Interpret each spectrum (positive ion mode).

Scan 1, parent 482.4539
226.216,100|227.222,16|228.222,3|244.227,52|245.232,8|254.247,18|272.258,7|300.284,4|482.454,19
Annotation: Ion C30H60NO3+, likely [M+H]+ of C30H59NO3; structure open. Likely class: Fatty Acyls. Confidence 0.98. RT 9.7 min.
Annotated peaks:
- 226.216 = C14H28NO+
- 244.227 = C14H30NO2+
- 254.247 = C16H32NO+
- 272.258 = C16H34NO2+
- 482.454 = C30H60NO3+ (precursor)
Candidates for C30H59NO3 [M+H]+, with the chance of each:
- 0.16 CCCCCCCCCCCCCCCC(=O)OCCNC(=O)CCCCCCCCCCC (in silico)
- 0.84 none of these

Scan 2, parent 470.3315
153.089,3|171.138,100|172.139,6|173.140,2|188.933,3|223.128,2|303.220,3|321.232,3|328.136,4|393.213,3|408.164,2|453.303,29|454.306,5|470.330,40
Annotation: The ion is C22H48NO9+. This ion alone may not settle the call. Confidence 0.94. RT 5.0 min.
Annotated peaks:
- 171.138 = C10H19O2+
- 470.330 = C22H48NO9+ (precursor)

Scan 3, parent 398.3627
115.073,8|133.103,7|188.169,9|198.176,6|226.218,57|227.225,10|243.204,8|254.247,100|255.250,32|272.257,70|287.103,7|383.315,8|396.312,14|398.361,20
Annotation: The ion is C24H48NO3+. Confidence 0.93. RT 8.3 min.
Annotated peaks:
- 226.218 = C14H28NO+
- 254.247 = C16H32NO+
- 272.257 = C16H34NO2+
- 398.361 = C24H48NO3+ (precursor)

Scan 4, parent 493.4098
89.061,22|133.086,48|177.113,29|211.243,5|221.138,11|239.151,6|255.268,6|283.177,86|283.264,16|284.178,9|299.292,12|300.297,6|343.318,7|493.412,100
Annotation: Ion C27H57O7+, likely [M+H]+ of C27H56O7; structure open. Likely class: Organooxygen compounds. Confidence 0.98. RT 7.7 min.
Annotated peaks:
- 211.243 = C15H31+
- 239.151 = C10H23O6+
- 255.268 = C17H35O+
- 283.177 = C12H27O7+
- 493.412 = C27H57O7+ (precursor)
Candidates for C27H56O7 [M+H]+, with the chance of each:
- 0.45 CCCCCCCCCCCCCCCOCCOCCOCCOCCOCCOCCO
- 0.04 CC(C)CCCC(C)CCCC(C)CCOCCOCCOCCOCCOCCOCCO
- 0.51 none of these

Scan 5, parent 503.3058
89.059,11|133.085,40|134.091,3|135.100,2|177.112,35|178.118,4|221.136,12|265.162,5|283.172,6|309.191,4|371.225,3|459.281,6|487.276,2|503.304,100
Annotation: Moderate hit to undecaethylene glycol, C(O)COCCOCCOCCOCCOCCOCCOCCOCCOCCOCCO; C22H46O12 as [M+H]+. The formula is firmer than the structure. Compound class: Organic oxygen compounds / Organooxygen compounds. RT 2.8 min.
Annotated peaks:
- 89.059 = C4H9O2+
- 133.085 = C6H13O3+
- 177.112 = C8H17O4+
- 459.281 = C20H43O11+ (loss of C2H4O)
- 503.304 = C22H47O12+ (precursor)

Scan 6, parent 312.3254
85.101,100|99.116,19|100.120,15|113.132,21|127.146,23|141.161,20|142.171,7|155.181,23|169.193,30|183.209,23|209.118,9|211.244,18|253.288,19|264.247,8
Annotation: The ion is C20H42NO+. Confidence 0.92. RT 8.6 min.
Annotated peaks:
- 85.101 = C6H13+
- 99.116 = C7H15+
- 113.132 = C8H17+
- 155.181 = C11H23+
- 211.244 = C15H31+
- 253.288 = C18H37+ (loss of C2H5NO)

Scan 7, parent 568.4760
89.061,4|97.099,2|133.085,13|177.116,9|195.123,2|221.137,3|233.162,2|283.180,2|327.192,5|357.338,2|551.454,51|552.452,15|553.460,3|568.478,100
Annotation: The ion is C30H66NO8+. Likely class: Organooxygen compounds. Confidence 0.98. RT 8.0 min.
Annotated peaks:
- 195.123 = C8H19O5+
- 551.454 = C30H63O8+ (loss of NH3)
- 552.452 = C29H62NO8+ (loss of CH4)
- 568.478 = C30H66NO8+ (precursor)

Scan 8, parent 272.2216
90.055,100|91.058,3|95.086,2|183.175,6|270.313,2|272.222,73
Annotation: The ion is C15H30NO3+. Likely class: Carboxylic acids and derivatives. Confidence 1.00. RT 5.8 min.
Annotated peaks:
- 90.055 = C3H8NO2+
- 183.175 = C12H23O+ (loss of C3H7NO2)
- 272.222 = C15H30NO3+ (precursor)

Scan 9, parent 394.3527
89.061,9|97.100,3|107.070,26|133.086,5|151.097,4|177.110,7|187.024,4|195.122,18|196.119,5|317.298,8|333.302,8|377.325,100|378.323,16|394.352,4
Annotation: Ion C21H48NO5+, likely [M+NH4]+ of C21H44O5; structure open. Likely class: Organooxygen compounds. Confidence 0.94. RT 7.1 min.
Annotated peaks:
- 107.070 = C4H11O3+
- 195.122 = C8H19O5+
- 196.119 = C7H18NO5+
- 333.302 = C19H41O4+ (loss of C2H7NO)
- 377.325 = C21H45O5+ (loss of NH3)
- 378.323 = C20H44NO5+ (loss of CH4)
- 394.352 = C21H48NO5+ (precursor)
Candidates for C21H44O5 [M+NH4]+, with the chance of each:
- 0.24 2-[2-[2-(2-tridecoxyethoxy)ethoxy]ethoxy]ethanol, CCCCCCCCCCCCCOCCOCCOCCOCCO
- 0.10 2-[2-[2-[2-(11-methyldodecoxy)ethoxy]ethoxy]ethoxy]ethanol, CC(C)CCCCCCCCCCOCCOCCOCCOCCO
- 0.03 CCCCCCCCCC(C)CCOCCOCCOCCOCCO (in silico)
- 0.63 none of these

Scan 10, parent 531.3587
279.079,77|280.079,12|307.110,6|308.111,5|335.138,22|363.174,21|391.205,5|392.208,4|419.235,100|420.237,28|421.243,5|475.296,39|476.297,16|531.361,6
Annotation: Ion C32H52O4P+, likely [M+H]+ of C32H51O4P; structure open. Confidence 0.97. RT 9.3 min.
Annotated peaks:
- 307.110 = C16H20O4P+
- 363.174 = C20H28O4P+
- 391.205 = C22H32O4P+
- 419.235 = C24H36O4P+
- 475.296 = C28H44O4P+ (loss of C4H8)
- 531.361 = C32H52O4P+ (precursor)
Candidates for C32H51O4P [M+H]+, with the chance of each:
- 0.09 CCOP(=O)(Oc1c(C(C)(C)C)cc(C)cc1C(C)(C)C)Oc1c(C(C)(C)C)cc(C)cc1C(C)(C)C (in silico)
- 0.08 bis(2,4-ditert-butyl-6-methylphenyl) ethyl phosphate, CCOP(=O)(Oc1c(C)cc(C(C)(C)C)cc1C(C)(C)C)Oc1c(C)cc(C(C)(C)C)cc1C(C)(C)C
- 0.83 none of these

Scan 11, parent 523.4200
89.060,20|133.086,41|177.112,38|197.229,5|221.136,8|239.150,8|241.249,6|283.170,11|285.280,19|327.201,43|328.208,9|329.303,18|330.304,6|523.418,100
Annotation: Ion C28H59O8+, likely [M+H]+ of C28H58O8; structure open. Likely class: Organooxygen compounds. Confidence 0.94. RT 7.4 min.
Annotated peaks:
- 239.150 = C10H23O6+
- 285.280 = C18H37O2+
- 327.201 = C14H31O8+
- 329.303 = C20H41O3+
- 523.418 = C28H59O8+ (precursor)
Candidates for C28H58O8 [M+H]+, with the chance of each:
- 0.45 CCCCCCCCCCCCCCOCCOCCOCCOCCOCCOCCOCCO
- 0.55 none of these

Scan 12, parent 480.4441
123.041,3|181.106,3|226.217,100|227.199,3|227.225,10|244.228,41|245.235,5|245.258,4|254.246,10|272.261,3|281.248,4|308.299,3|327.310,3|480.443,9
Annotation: The ion is C30H58NO3+. Confidence 0.98. RT 9.3 min.
Annotated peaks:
- 226.217 = C14H28NO+
- 244.228 = C14H30NO2+
- 281.248 = C18H33O2+
- 480.443 = C30H58NO3+ (precursor)

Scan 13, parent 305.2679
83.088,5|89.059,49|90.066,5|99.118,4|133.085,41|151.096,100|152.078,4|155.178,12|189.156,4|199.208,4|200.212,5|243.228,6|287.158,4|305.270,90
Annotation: Ion C17H37O4+, likely [M+H]+ of C17H36O4; structure open. Likely class: Organooxygen compounds. Confidence 0.97. RT 5.6 min.
Annotated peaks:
- 99.118 = C7H15+
- 151.096 = C6H15O4+
- 305.270 = C17H37O4+ (precursor)
Candidates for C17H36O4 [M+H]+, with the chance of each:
- 0.59 2-[2-(2-undecoxyethoxy)ethoxy]ethanol, CCCCCCCCCCCOCCOCCOCCO
- 0.41 none of these

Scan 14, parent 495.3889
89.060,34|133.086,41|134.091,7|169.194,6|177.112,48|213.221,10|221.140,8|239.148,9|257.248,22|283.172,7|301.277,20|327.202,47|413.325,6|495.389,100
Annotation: The ion is C26H55O8+. Likely class: Organooxygen compounds. May be an in-source fragment. Confidence 0.98. RT 6.7 min.
Annotated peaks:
- 89.060 = C4H9O2+
- 133.086 = C6H13O3+
- 169.194 = C12H25+
- 177.112 = C8H17O4+
- 213.221 = C14H29O+
- 221.140 = C10H21O5+
- 239.148 = C10H23O6+
- 257.248 = C16H33O2+
- 327.202 = C14H31O8+
- 413.325 = C24H45O5+ (loss of C2H10O3)
- 495.389 = C26H55O8+ (precursor)

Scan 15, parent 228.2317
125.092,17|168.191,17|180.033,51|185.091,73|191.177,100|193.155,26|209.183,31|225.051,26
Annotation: Unassigned. RT 6.4 min.

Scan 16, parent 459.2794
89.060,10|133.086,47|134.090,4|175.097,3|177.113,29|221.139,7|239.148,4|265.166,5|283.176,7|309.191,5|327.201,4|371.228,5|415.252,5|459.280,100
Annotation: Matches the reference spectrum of decaethylene glycol. Formula C20H42O11, ion [M+H]+, structure OCCOCCOCCOCCOCCOCCOCCOCCOCCOCCO. (Organic oxygen compounds / Organooxygen compounds). RT 2.7 min.
Annotated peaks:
- 89.060 = C4H9O2+
- 133.086 = C6H13O3+
- 175.097 = C8H15O4+
- 177.113 = C8H17O4+
- 221.139 = C10H21O5+
- 239.148 = C10H23O6+
- 265.166 = C12H25O6+
- 283.176 = C12H27O7+
- 309.191 = C14H29O7+
- 327.201 = C14H31O8+
- 371.228 = C16H35O9+ (loss of C4H8O2)
- 415.252 = C18H39O10+ (loss of C2H4O)
- 459.280 = C20H43O11+ (precursor)

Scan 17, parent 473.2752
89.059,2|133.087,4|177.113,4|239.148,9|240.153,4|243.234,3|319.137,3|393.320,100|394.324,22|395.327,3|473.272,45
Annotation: Ion C21H45O9S+, likely [M+H]+ of C21H44O9S; structure open. Likely class: Organic sulfuric acids and derivatives. Confidence 0.91. RT 5.7 min.
Annotated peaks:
- 133.087 = C6H13O3+
- 393.320 = C21H45O6+ (loss of SO3)
Candidates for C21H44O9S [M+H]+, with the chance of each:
- 0.20 CCCCCCCCCCCOCCOCCOCCOCCOCCOS(=O)(=O)O (in silico)
- 0.80 none of these

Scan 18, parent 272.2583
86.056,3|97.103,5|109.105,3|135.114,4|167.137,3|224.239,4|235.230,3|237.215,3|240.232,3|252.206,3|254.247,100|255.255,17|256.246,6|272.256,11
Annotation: Ion C16H34NO2+, likely [M+H]+ of C16H33NO2; structure open. Confidence 0.96. RT 5.1 min.
Annotated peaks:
- 254.247 = C16H32NO+ (loss of H2O)

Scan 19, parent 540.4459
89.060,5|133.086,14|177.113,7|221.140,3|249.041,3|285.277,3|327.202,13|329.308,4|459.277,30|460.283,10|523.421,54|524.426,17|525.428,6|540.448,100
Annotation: The ion is C28H62NO8+. This ion alone may not settle the call. Confidence 0.94. RT 7.3 min.
Annotated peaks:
- 285.277 = C18H37O2+
- 327.202 = C14H31O8+
- 523.421 = C28H59O8+ (loss of NH3)
- 540.448 = C28H62NO8+ (precursor)

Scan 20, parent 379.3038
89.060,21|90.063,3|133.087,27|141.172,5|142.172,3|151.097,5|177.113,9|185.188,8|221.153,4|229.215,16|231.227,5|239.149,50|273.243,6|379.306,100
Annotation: Ion C20H43O6+, likely [M+H]+ of C20H42O6; structure open. Likely class: Organooxygen compounds. Confidence 0.94. RT 6.0 min.
Annotated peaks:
- 89.060 = C4H9O2+
- 133.087 = C6H13O3+
- 151.097 = C6H15O4+
- 177.113 = C8H17O4+
- 229.215 = C14H29O2+
- 239.149 = C10H23O6+
- 273.243 = C16H33O3+
- 379.306 = C20H43O6+ (precursor)
Candidates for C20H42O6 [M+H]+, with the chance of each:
- 0.52 2-[2-[2-[2-(2-decoxyethoxy)ethoxy]ethoxy]ethoxy]ethanol, CCCCCCCCCCOCCOCCOCCOCCOCCO
- 0.04 CCCCCCC(C)CCOCCOCCOCCOCCOCCO
- 0.44 none of these

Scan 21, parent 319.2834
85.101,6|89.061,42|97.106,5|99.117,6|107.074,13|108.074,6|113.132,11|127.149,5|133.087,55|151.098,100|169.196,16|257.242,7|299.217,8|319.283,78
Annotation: The ion is C18H39O4+. Likely class: Organooxygen compounds. Confidence 0.99. RT 5.8 min.
Annotated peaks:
- 85.101 = C6H13+
- 99.117 = C7H15+
- 113.132 = C8H17+
- 127.149 = C9H19+
- 151.098 = C6H15O4+
- 169.196 = C12H25+
- 319.283 = C18H39O4+ (precursor)

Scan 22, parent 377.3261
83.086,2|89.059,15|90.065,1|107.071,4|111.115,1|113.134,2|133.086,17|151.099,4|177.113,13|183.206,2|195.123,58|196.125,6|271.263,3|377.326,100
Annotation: Ion C21H45O5+, likely [M+H]+ of C21H44O5; structure open. Likely class: Organooxygen compounds. Confidence 0.95. RT 7.1 min.
Annotated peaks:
- 107.071 = C4H11O3+
- 195.123 = C8H19O5+
- 271.263 = C17H35O2+
- 377.326 = C21H45O5+ (precursor)
Candidates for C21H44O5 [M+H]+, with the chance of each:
- 0.43 2-[2-[2-(2-tridecoxyethoxy)ethoxy]ethoxy]ethanol, CCCCCCCCCCCCCOCCOCCOCCOCCO
- 0.05 2-[2-[2-[2-(11-methyldodecoxy)ethoxy]ethoxy]ethoxy]ethanol, CC(C)CCCCCCCCCCOCCOCCOCCOCCO
- 0.52 none of these

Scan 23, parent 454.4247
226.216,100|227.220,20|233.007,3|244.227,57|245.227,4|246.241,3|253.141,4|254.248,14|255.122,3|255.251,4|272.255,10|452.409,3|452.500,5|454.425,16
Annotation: Ion C28H56NO3+, likely [M+H]+ of C28H55NO3; structure open. Likely class: Fatty Acyls. Confidence 0.96. RT 9.2 min.
Annotated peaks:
- 226.216 = C14H28NO+
- 244.227 = C14H30NO2+
- 254.248 = C16H32NO+
- 454.425 = C28H56NO3+ (precursor)
Candidates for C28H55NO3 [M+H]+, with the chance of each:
- 0.16 CCCCCCCCCCCCCC(=O)OCCNC(=O)CCCCCCCCCCC (in silico)
- 0.04 N-dodecanoyl-N-(2-hydroxyethyl)tetradecanamide, CCCCCCCCCCCCCC(=O)N(CCO)C(=O)CCCCCCCCCCC
- 0.80 none of these

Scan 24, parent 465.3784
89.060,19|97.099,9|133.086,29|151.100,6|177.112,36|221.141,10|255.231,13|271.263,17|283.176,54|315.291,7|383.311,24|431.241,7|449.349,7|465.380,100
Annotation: Ion C25H53O7+, likely [M+H]+ of C25H52O7; structure open. Likely class: Organooxygen compounds. Confidence 0.95. RT 7.1 min.
Annotated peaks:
- 255.231 = C16H31O2+
- 271.263 = C17H35O2+
- 283.176 = C12H27O7+
- 315.291 = C19H39O3+
- 449.349 = C24H49O7+ (loss of CH4)
- 465.380 = C25H53O7+ (precursor)
Candidates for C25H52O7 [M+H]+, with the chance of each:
- 0.10 CCCCCCCCCCCCCOCCOCCOCCOCCOCCOCCO
- 0.90 none of these

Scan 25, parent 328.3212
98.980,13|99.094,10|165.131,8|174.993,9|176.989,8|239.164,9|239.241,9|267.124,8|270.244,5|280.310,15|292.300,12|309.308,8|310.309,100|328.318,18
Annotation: The ion is C20H42NO2+. Confidence 0.95. RT 6.2 min.
Annotated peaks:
- 270.244 = C16H32NO2+ (loss of C4H10)
- 292.300 = C20H38N+ (loss of 2 H2O)
- 310.309 = C20H40NO+ (loss of H2O)
- 328.318 = C20H42NO2+ (precursor)
Candidates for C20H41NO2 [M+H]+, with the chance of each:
- 0.17 N,N-Dimethylsphingosine, CCCCCCCCCCCCCC=CC(O)C(CO)N(C)C
- 0.08 6-(tetradecylamino)hexanoic acid, CCCCCCCCCCCCCCNCCCCCC(=O)O
- 0.04 NAE 18:0, CCCCCCCCCCCCCCCCCC(=O)NCCO
- 0.71 none of these

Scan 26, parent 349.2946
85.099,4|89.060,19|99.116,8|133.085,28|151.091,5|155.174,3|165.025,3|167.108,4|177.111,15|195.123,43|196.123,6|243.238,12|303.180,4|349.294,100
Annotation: Ion C19H41O5+, likely [M+H]+ of C19H40O5; structure open. Likely class: Organooxygen compounds. Confidence 0.91. RT 5.6 min.
Annotated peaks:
- 99.116 = C7H15+
- 167.108 = C10H15O2+
- 195.123 = C8H19O5+
- 349.294 = C19H41O5+ (precursor)
Candidates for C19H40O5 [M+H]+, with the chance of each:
- 0.07 2-[2-[2-(2-undecoxyethoxy)ethoxy]ethoxy]ethanol, CCCCCCCCCCCOCCOCCOCCOCCO
- 0.06 2-[2-[2-(2-undecan-2-yloxyethoxy)ethoxy]ethoxy]ethanol, CCCCCCCCCC(C)OCCOCCOCCOCCO
- 0.87 none of these

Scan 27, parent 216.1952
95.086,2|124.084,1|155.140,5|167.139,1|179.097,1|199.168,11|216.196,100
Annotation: The ion is C12H26NO2+. Confidence 0.98. RT 4.5 min.
Annotated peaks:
- 95.086 = C7H11+
- 199.168 = C12H23O2+ (loss of NH3)
- 216.196 = C12H26NO2+ (precursor)

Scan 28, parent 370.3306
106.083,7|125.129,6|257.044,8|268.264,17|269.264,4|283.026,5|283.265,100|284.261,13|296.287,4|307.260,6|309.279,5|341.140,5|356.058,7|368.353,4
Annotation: The ion is C22H44NO3+. Confidence 0.91. RT 6.4 min.
Annotated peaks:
- 268.264 = C17H34NO+
- 283.265 = C18H35O2+ (loss of C4H9NO)
- 309.279 = C20H37O2+ (loss of C2H7NO)

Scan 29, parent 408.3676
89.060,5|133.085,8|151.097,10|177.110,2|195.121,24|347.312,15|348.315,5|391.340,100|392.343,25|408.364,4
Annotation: The ion is C22H50NO5+. This ion alone may not settle the call. Confidence 0.92. RT 7.4 min.
Annotated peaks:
- 151.097 = C6H15O4+
- 391.340 = C22H47O5+ (loss of NH3)

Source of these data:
Source: Homo sapiens
Mass spectrometer: maXis
Preparation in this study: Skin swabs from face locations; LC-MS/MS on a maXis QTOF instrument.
Sample: time: day 14, 84 hours after use; treatment: Colgate facial cleanser; material: facial skin swab
Title: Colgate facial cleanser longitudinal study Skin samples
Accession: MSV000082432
